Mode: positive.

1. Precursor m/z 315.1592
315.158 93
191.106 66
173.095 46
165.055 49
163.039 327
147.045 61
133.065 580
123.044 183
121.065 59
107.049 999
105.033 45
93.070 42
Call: Ion formula C19H23O4+; adduct and structure open. RT = 206 s.
Fragment ions: 315.158 precursor | 165.055 C9H9O3+ (C10H14O lost) | 163.039 C9H7O3+ (C10H16O lost) | 147.045 C9H7O2+ (C10H16O2 lost) | 133.065 C9H9O+ (C10H14O3 lost) | 123.044 C7H7O2+ (C12H16O2 lost) | 121.065 C8H9O+ (C11H14O3 lost) | 107.049 C7H7O+ | 105.033 C7H5O+ | 93.070 C7H9+

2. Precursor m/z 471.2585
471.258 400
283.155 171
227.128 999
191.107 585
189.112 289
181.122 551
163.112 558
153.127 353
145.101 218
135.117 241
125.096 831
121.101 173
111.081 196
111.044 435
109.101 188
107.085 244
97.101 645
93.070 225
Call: Tentative composition C24H39O9+. RT = 244 s.
Fragment ions: 471.258 precursor | 283.155 C15H23O5+ (C9H16O4 lost) | 227.128 C12H19O4+ | 191.107 C12H15O2+ | 189.112 C9H17O4+ | 181.122 C11H17O2+ | 163.112 C11H15O+ | 153.127 C10H17O+ | 145.101 C11H13+ | 135.117 C10H15+ | 125.096 C8H13O+ | 121.101 C9H13+ | 111.081 C7H11O+ | 111.044 C6H7O2+ | 109.101 C8H13+ | 107.085 C8H11+ | 97.101 C7H13+ | 93.070 C7H9+

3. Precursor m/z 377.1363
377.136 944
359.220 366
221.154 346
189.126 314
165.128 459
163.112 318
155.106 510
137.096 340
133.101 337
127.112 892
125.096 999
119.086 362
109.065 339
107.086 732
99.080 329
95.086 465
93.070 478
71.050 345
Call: Ion formula C21H22NaO5+; adduct and structure open. This ion alone may not settle the call. RT = 251 s.
Fragment ions: 377.136 precursor | 165.128 C11H17O+ | 163.112 C11H15O+ | 155.106 C9H15O2+ | 137.096 C9H13O+ | 133.101 C10H13+ | 127.112 C8H15O+ | 125.096 C8H13O+ | 119.086 C9H11+ | 109.065 C7H9O+ | 107.086 C8H11+ | 99.080 C6H11O+ | 95.086 C7H11+ | 93.070 C7H9+ | 71.050 C4H7O+

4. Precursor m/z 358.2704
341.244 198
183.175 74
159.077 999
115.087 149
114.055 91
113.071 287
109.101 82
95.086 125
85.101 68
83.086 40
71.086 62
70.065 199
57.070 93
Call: [M+H]+, C18H35N3O4, CCCCCCCCCCCC(=O)NC(CCCNC(N)=O)C(=O)O, Citrulline-C12:0 [level 2] Chain isomers are possible. RT = 271 s.
Fragment ions: 341.244 C18H33N2O4+ (NH3 lost) | 183.175 C12H23O+ (C6H13N3O3 lost) | 159.077 C6H11N2O3+ (C12H25NO lost) | 115.087 C5H11N2O+ | 114.055 C5H8NO2+ | 113.071 C5H9N2O+ | 109.101 C8H13+ | 95.086 C7H11+ | 85.101 C6H13+ | 83.086 C6H11+

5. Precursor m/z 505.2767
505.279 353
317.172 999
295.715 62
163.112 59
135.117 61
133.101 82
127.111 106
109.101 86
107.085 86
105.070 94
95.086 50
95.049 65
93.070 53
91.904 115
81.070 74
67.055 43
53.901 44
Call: Likely formula C26H42O8 ([M+Na]+, ion C26H42NaO8+). RT = 280 s.
Fragment ions: 505.279 precursor | 317.172 C17H26NaO4+ (C9H16O4 lost) | 163.112 C11H15O+ | 135.117 C10H15+ | 133.101 C10H13+ | 127.111 C8H15O+ | 109.101 C8H13+ | 107.085 C8H11+ | 105.070 C8H9+ | 95.086 C7H11+ | 95.049 C6H7O+ | 93.070 C7H9+ | 81.070 C6H9+ | 67.055 C5H7+

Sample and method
Species: Homo sapiens
Acquired on: Q Exactive
Time: day 14
Treatment: bacteriophage therapy with antibiotics
Method: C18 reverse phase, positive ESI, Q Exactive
Material: skin swab
Extract: ethanol-water (1:1)
Clinical group: Staphylococcus aureus device infection
Study: Bacteriophage
